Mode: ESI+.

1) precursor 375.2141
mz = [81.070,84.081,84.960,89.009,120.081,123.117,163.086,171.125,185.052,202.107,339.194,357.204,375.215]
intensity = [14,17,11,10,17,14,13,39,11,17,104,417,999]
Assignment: The ion is C20H32NaO5+. (p = 1.00). Observed at 200 s.
Ranked candidates for C20H32O5 [M+Na]+: 15% PGI2, CCCCCC(O)C=CC1C(O)CC2OC(=CCCCC(=O)O)CC21; 10% PGD2 (LMFA03010004), CCCCCC(O)C=CC1C(=O)CC(O)C1CC=CCCCC(=O)O; 75% none of these
Peak formulas, by exact mass: 357.204 C20H30NaO4+ (loss of H2O); 375.215 C20H32NaO5+ precursor

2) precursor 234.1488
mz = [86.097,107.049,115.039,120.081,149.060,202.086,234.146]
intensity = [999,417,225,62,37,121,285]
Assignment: The ion is C14H20NO2+. (p = 1.00). Observed at 202 s.
Peak formulas, by exact mass: 86.097 C5H12N+; 107.049 C7H7O+; 120.081 C8H10N+; 234.146 C14H20NO2+ precursor

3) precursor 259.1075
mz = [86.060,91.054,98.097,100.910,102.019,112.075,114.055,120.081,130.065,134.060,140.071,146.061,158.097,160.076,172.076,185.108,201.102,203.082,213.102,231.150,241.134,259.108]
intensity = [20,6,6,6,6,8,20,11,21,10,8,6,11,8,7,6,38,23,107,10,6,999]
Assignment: The ion is C14H15N2O3+. (p = 0.99). Observed at 204 s.
Peak formulas, by exact mass: 86.060 C4H8NO+; 91.054 C7H7+; 102.019 C3H4NO3+; 112.075 C6H10NO+; 114.055 C5H8NO2+; 120.081 C8H10N+; 130.065 C9H8N+; 134.060 C8H8NO+; 140.071 C7H10NO2+; 146.061 C9H8NO+; 158.097 C11H12N+; 160.076 C10H10NO+ (loss of C4H5NO2); 172.076 C11H10NO+ (loss of C3H5NO2); 185.108 C12H13N2+ (loss of C2H2O3); 201.102 C12H13N2O+ (loss of C2H2O2); 203.082 C11H11N2O2+ (loss of C3H4O); 213.102 C13H13N2O+ (loss of CH2O2); 259.108 C14H15N2O3+ precursor

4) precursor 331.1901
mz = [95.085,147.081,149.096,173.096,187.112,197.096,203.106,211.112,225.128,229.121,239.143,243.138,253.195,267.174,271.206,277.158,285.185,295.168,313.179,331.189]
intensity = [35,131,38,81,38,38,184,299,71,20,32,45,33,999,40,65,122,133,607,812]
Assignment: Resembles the [M+H-H2O]+ spectrum of 9-hydroxy-7-(2-hydroxypropan-2-yl)-1,4a-dimethyl-2,3,4,9,10,10a-hexahydrophenanthrene-1-carboxylic acid (CC(C)(O)c1ccc2c(c1)C(O)CC1C(C)(C(=O)O)CCCC21C, m/z 315.1955); the precursor differs by +O. Ion formula C20H27O4+. The formula is firmer than the structure. Observed at 206 s.
Peak formulas, by exact mass: 95.085 C7H11+; 147.081 C10H11O+; 173.096 C12H13O+; 187.112 C13H15O+; 211.112 C15H15O+; 225.128 C16H17O+; 267.174 C19H23O+ (loss of CH2O2 + H2O); 285.185 C19H25O2+ (loss of CH2O2); 295.168 C20H23O2+ (loss of 2 H2O); 313.179 C20H25O3+ (loss of H2O); 331.189 C20H27O4+ precursor

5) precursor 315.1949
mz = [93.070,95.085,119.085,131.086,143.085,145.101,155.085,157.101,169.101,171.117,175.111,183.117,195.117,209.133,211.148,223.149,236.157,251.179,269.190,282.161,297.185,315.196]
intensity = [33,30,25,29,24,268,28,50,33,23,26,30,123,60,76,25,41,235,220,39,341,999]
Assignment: The ion is C20H27O3+. Class: Prenol lipids. (p = 1.00). Observed at 208 s.
Peak formulas, by exact mass: 93.070 C7H9+; 95.085 C7H11+; 119.085 C9H11+; 131.086 C10H11+; 143.085 C11H11+; 145.101 C11H13+; 155.085 C12H11+; 157.101 C12H13+; 169.101 C13H13+; 171.117 C13H15+; 175.111 C12H15O+; 183.117 C14H15+; 195.117 C15H15+; 209.133 C16H17+; 211.148 C16H19+; 223.149 C17H19+ (loss of C3H8O3); 236.157 C18H20+•; 251.179 C19H23+ (loss of CH2O2 + H2O); 269.190 C19H25O+ (loss of CH2O2); 282.161 C19H22O2+•; 297.185 C20H25O2+ (loss of H2O); 315.196 C20H27O3+ precursor

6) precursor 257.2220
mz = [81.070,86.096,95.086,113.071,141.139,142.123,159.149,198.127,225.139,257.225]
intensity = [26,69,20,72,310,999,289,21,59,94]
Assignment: Ion C14H29N2O2+, likely [M+H]+ of C14H28N2O2; structure open. Class: Fatty Acyls. (p = 0.95). Observed at 212 s.
Ranked candidates for C14H28N2O2 [M+H]+: 36% N-[2-(hexanoylamino)ethyl]hexanamide, CCCCCC(=O)NCCNC(=O)CCCCC; 6% 2-ethyl-N-[2-(2-ethylbutanoylamino)ethyl]butanamide, CCC(CC)C(=O)NCCNC(=O)C(CC)CC; 58% none of these
Peak formulas, by exact mass: 86.096 C5H12N+; 113.071 C5H9N2O+; 141.139 C8H17N2+; 142.123 C8H16NO+; 159.149 C8H19N2O+ (loss of C6H10O); 257.225 C14H29N2O2+ precursor

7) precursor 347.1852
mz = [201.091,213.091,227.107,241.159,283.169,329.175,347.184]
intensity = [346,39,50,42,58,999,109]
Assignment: Ion C20H27O5+, likely [M+H]+ of C20H26O5; structure open. Class: Prenol lipids. (p = 0.96). Observed at 216 s.
Ranked candidates for C20H26O5 [M+H]+: 44% CC(O)(CO)c1ccc2c(c1)C(=O)CC1C(C)(C(=O)O)CCCC21C; 56% none of these
Peak formulas, by exact mass: 201.091 C13H13O2+; 227.107 C15H15O2+; 241.159 C17H21O+; 283.169 C19H23O2+ (loss of CH2O2 + H2O); 329.175 C20H25O4+ (loss of H2O); 347.184 C20H27O5+ precursor

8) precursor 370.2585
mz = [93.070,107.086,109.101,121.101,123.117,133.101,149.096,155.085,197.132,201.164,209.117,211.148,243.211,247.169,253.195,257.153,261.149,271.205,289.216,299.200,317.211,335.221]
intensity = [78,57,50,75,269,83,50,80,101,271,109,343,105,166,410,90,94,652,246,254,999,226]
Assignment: Ion C20H36NO5+, likely [M+NH4]+ of C20H32O5; structure open. (p = 0.98). Observed at 216 s.
Peak formulas, by exact mass: 93.070 C7H9+; 107.086 C8H11+; 109.101 C8H13+; 121.101 C9H13+; 123.117 C9H15+; 133.101 C10H13+; 149.096 C10H13O+; 155.085 C12H11+; 197.132 C15H17+; 201.164 C15H21+; 209.117 C12H17O3+; 243.211 C18H27+; 253.195 C19H25+; 257.153 C17H21O2+; 271.205 C19H27O+ (loss of CH9NO4); 289.216 C19H29O2+ (loss of CH7NO3); 299.200 C20H27O2+ (loss of H9NO3); 317.211 C20H29O3+ (loss of 2 H2O + NH3); 335.221 C20H31O4+ (loss of H2O + NH3)

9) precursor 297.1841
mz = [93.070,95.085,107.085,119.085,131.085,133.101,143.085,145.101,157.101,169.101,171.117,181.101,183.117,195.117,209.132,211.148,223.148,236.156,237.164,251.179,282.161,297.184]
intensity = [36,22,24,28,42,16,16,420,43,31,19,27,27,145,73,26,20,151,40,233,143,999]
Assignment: The ion is C20H25O2+. Class: Prenol lipids. (p = 1.00). Observed at 217 s.
Peak formulas, by exact mass: 93.070 C7H9+; 95.085 C7H11+; 107.085 C8H11+; 119.085 C9H11+; 131.085 C10H11+; 145.101 C11H13+; 157.101 C12H13+; 169.101 C13H13+; 171.117 C13H15+; 181.101 C14H13+; 183.117 C14H15+; 195.117 C15H15+; 209.132 C16H17+ (loss of C4H8O2); 211.148 C16H19+ (loss of C4H6O2); 223.148 C17H19+ (loss of C3H6O2); 236.156 C18H20+•; 237.164 C18H21+ (loss of C2H4O2); 251.179 C19H23+ (loss of CH2O2); 282.161 C19H22O2+•; 297.184 C20H25O2+ precursor

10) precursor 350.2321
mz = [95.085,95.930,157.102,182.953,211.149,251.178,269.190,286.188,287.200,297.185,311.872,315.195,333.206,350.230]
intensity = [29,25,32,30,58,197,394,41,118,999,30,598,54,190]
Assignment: The ion is C20H32NO4+. (p = 1.00). Observed at 219 s.
Peak formulas, by exact mass: 269.190 C19H25O+ (loss of CH7NO3); 287.200 C19H27O2+ (loss of CH5NO2); 297.185 C20H25O2+ (loss of 2 H2O + NH3); 315.195 C20H27O3+ (loss of H2O + NH3); 333.206 C20H29O4+ (loss of NH3); 350.230 C20H32NO4+ precursor

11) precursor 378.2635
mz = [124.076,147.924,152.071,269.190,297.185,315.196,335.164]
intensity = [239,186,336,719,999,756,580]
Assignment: The ion is C22H36NO4+. (p = 0.99). Observed at 219 s.
Peak formulas, by exact mass: 152.071 C8H10NO2+; 269.190 C19H25O+; 297.185 C20H25O2+ (loss of C2H11NO2); 315.196 C20H27O3+ (loss of C2H9NO)

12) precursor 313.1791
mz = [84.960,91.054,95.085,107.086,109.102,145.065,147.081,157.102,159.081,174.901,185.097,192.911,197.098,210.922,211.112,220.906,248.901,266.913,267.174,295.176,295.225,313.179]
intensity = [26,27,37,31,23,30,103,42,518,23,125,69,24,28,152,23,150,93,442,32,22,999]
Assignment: Best ion formula, uncertain: C20H25O3+. (p = 0.72). Observed at 222 s.
Peak formulas, by exact mass: 91.054 C7H7+; 95.085 C7H11+; 107.086 C8H11+; 109.102 C8H13+; 145.065 C10H9O+; 147.081 C10H11O+; 157.102 C12H13+; 159.081 C11H11O+; 185.097 C13H13O+; 211.112 C15H15O+; 267.174 C19H23O+ (loss of CH2O2); 313.179 C20H25O3+ precursor

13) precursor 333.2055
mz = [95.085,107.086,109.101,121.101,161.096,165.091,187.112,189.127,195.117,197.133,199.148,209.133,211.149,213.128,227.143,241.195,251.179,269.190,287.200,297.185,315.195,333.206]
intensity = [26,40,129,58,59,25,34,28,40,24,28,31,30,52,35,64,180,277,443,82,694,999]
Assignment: Ion C20H29O4+, likely [M+H]+ of C20H28O4; structure open. (p = 0.91). Observed at 223 s.
Peak formulas, by exact mass: 107.086 C8H11+; 109.101 C8H13+; 121.101 C9H13+; 161.096 C11H13O+; 187.112 C13H15O+; 199.148 C15H19+; 211.149 C16H19+; 213.128 C15H17O+; 227.143 C16H19O+; 241.195 C18H25+ (loss of C2H4O4); 251.179 C19H23+ (loss of CH6O4); 269.190 C19H25O+ (loss of CH2O2 + H2O); 287.200 C19H27O2+ (loss of CH2O2); 297.185 C20H25O2+ (loss of 2 H2O); 315.195 C20H27O3+ (loss of H2O); 333.206 C20H29O4+ precursor

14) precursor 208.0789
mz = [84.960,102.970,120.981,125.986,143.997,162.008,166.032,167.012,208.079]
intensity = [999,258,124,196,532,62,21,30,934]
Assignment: Unknown. Observed at 229 s.

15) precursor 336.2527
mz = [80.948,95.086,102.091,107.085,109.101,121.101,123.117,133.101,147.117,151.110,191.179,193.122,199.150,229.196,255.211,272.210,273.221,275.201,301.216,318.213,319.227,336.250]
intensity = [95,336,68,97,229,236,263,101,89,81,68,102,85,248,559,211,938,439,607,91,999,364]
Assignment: The ion is C20H34NO3+. (p = 1.00). Observed at 245 s.
Peak formulas, by exact mass: 95.086 C7H11+; 107.085 C8H11+; 109.101 C8H13+; 121.101 C9H13+; 123.117 C9H15+; 133.101 C10H13+; 147.117 C11H15+; 191.179 C14H23+; 193.122 C12H17O2+; 229.196 C17H25+; 255.211 C19H27+ (loss of CH7NO3); 273.221 C19H29O+ (loss of CH5NO2); 275.201 C18H27O2+ (loss of C2H7NO); 301.216 C20H29O2+ (loss of H2O + NH3); 319.227 C20H31O3+ (loss of NH3); 336.250 C20H34NO3+ precursor

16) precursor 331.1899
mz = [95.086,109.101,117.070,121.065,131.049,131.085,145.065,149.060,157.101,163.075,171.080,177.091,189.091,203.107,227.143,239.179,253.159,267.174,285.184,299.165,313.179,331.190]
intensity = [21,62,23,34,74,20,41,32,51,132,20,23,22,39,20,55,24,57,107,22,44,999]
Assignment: The ion is C20H27O4+. (p = 1.00). Observed at 246 s.
Peak formulas, by exact mass: 95.086 C7H11+; 109.101 C8H13+; 117.070 C9H9+; 121.065 C8H9O+; 131.049 C9H7O+; 131.085 C10H11+; 145.065 C10H9O+; 149.060 C9H9O2+; 157.101 C12H13+; 163.075 C10H11O2+; 171.080 C12H11O+; 177.091 C11H13O2+; 189.091 C12H13O2+; 203.107 C13H15O2+; 227.143 C16H19O+; 239.179 C18H23+ (loss of C2H4O4); 253.159 C18H21O+ (loss of C2H6O3); 267.174 C19H23O+ (loss of CH2O2 + H2O); 285.184 C19H25O2+ (loss of CH2O2); 299.165 C19H23O3+ (loss of CH4O); 313.179 C20H25O3+ (loss of H2O); 331.190 C20H27O4+ precursor

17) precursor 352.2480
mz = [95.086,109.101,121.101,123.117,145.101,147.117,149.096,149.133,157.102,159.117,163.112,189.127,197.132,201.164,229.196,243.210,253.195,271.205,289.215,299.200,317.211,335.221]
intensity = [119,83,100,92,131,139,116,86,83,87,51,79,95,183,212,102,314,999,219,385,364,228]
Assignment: Ion C20H34NO4+, likely [M+NH4]+ of C20H30O4; structure open. (p = 0.95). Observed at 249 s.
Ranked candidates for C20H30O4 [M+NH4]+: 6% CC12CCC3(C1)C(=O)CC1C(C)(C(=O)O)CCCC1(C)C3C(O)C2; 5% CC12CCOC1C1C(=O)CC3C(C)(C(=O)O)CCCC3(C)C1CC2; 89% none of these
Peak formulas, by exact mass: 95.086 C7H11+; 109.101 C8H13+; 121.101 C9H13+; 123.117 C9H15+; 145.101 C11H13+; 147.117 C11H15+; 149.096 C10H13O+; 149.133 C11H17+; 157.102 C12H13+; 159.117 C12H15+; 163.112 C11H15O+; 189.127 C13H17O+; 201.164 C15H21+; 229.196 C17H25+; 243.210 C18H27+; 253.195 C19H25+ (loss of CH9NO4); 271.205 C19H27O+ (loss of CH7NO3); 289.215 C19H29O2+ (loss of CH5NO2); 299.200 C20H27O2+ (loss of 2 H2O + NH3); 317.211 C20H29O3+ (loss of H2O + NH3); 335.221 C20H31O4+ (loss of NH3)

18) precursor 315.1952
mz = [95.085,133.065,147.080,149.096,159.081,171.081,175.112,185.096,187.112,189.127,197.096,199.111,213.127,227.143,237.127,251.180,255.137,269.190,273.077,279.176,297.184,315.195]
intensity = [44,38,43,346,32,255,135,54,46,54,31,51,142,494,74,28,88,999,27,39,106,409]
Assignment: Level 3: related to the [M+H-H2O]+ ion of 9-hydroxy-1,4a-dimethyl-7-propan-2-yl-2,3,4,9,10,10a-hexahydrophenanthrene-1-carboxylic acid, CC(C)c1ccc2c(c1)C(O)CC1C(C)(C(=O)O)CCCC21C, with +O (+15.9949 Da). That gives C20H27O3+. Reads as an extra oxygen (hydroxylated or oxidized form). The link is tentative. Observed at 254 s.
Peak formulas, by exact mass: 95.085 C7H11+; 133.065 C9H9O+; 147.080 C10H11O+; 149.096 C10H13O+; 159.081 C11H11O+; 171.081 C12H11O+; 175.112 C12H15O+; 185.096 C13H13O+; 187.112 C13H15O+; 189.127 C13H17O+; 197.096 C14H13O+; 199.111 C14H15O+; 213.127 C15H17O+; 227.143 C16H19O+ (loss of C4H8O2); 237.127 C17H17O+ (loss of C3H10O2); 255.137 C17H19O2+ (loss of C3H8O); 269.190 C19H25O+ (loss of CH2O2); 297.184 C20H25O2+ (loss of H2O); 315.195 C20H27O3+ precursor

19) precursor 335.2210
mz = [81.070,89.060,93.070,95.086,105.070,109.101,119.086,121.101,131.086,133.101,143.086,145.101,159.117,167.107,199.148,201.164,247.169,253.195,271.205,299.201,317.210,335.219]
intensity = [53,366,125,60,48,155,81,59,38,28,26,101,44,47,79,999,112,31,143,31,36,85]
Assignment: The ion is C20H31O4+. (p = 1.00). Observed at 259 s.
Peak formulas, by exact mass: 81.070 C6H9+; 93.070 C7H9+; 95.086 C7H11+; 105.070 C8H9+; 109.101 C8H13+; 119.086 C9H11+; 121.101 C9H13+; 145.101 C11H13+; 159.117 C12H15+; 167.107 C10H15O2+; 199.148 C15H19+; 201.164 C15H21+; 247.169 C16H23O2+ (loss of C4H8O2); 271.205 C19H27O+ (loss of CH2O2 + H2O); 335.219 C20H31O4+ precursor

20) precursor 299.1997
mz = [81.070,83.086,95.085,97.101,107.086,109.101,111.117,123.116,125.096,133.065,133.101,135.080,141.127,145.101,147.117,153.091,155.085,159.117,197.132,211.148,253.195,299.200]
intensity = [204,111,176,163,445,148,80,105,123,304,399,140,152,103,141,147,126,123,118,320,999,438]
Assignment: The ion is C20H27O2+. (p = 0.99). Observed at 277 s.
Peak formulas, by exact mass: 81.070 C6H9+; 83.086 C6H11+; 95.085 C7H11+; 97.101 C7H13+; 107.086 C8H11+; 109.101 C8H13+; 111.117 C8H15+; 123.116 C9H15+; 125.096 C8H13O+; 133.065 C9H9O+; 133.101 C10H13+; 135.080 C9H11O+; 141.127 C9H17O+; 145.101 C11H13+; 147.117 C11H15+; 153.091 C9H13O2+; 155.085 C12H11+; 159.117 C12H15+; 197.132 C15H17+; 211.148 C16H19+ (loss of C4H8O2); 253.195 C19H25+ (loss of CH2O2); 299.200 C20H27O2+ precursor

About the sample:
Species: Homo sapiens
Mass spectrometer: Q Exactive
Preparation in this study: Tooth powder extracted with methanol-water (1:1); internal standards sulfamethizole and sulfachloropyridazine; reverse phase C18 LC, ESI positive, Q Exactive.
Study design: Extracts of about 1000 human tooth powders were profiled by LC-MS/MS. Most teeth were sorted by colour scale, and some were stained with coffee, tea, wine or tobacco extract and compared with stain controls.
Clinical group: no disease reported
Material: tooth powder
Method: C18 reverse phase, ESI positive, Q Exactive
Extract: methanol-water (1:1)
Dataset: phase2 1000 teeth
